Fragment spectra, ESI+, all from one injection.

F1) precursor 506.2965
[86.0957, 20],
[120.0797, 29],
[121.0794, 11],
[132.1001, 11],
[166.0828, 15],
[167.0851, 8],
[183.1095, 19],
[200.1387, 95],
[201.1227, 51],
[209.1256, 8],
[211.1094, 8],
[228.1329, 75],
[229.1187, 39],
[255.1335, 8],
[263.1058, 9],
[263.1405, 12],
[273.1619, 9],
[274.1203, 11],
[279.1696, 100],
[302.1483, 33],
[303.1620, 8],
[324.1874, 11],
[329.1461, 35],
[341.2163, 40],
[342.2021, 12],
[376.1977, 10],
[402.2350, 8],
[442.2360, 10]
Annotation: Likely formula C25H39N5O6 ([M+H]+, ion C25H40N5O6+). Elutes at 4.2 min.

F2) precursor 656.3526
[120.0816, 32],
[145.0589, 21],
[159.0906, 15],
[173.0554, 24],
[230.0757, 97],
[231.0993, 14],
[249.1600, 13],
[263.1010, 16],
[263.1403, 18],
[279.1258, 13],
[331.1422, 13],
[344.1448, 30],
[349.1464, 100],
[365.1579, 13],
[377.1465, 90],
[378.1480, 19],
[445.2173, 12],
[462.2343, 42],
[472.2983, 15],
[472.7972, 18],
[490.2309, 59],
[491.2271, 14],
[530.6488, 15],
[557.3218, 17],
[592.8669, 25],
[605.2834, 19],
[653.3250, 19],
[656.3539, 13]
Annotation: Not annotated. Elutes at 4.2 min.

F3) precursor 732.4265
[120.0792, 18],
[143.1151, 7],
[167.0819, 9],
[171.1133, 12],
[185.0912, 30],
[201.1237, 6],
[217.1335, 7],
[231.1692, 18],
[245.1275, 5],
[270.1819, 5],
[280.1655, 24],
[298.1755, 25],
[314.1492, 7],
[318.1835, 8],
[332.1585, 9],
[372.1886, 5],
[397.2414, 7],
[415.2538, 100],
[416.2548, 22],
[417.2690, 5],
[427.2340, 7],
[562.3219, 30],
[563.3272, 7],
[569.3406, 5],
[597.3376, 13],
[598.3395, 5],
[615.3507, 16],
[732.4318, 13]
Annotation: Peaks explained: 562.3219 C28H44N5O7+, 415.2538 C19H35N4O6+, 231.1692 C11H23N2O3+, 185.0912 C8H13N2O3+. Likely formula C36H57N7O9 ([M+H]+, ion C36H58N7O9+). Elutes at 4.2 min.

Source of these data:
Species: Homo sapiens
MS platform: maXis
This injection: extract: ethyl acetate and methanol; material: sputum; method: Bruker maXis Impact II, C18 reversed-phase LC-MS/MS; clinical group: cystic fibrosis
Title: Longitudinal CF Sputum Samples
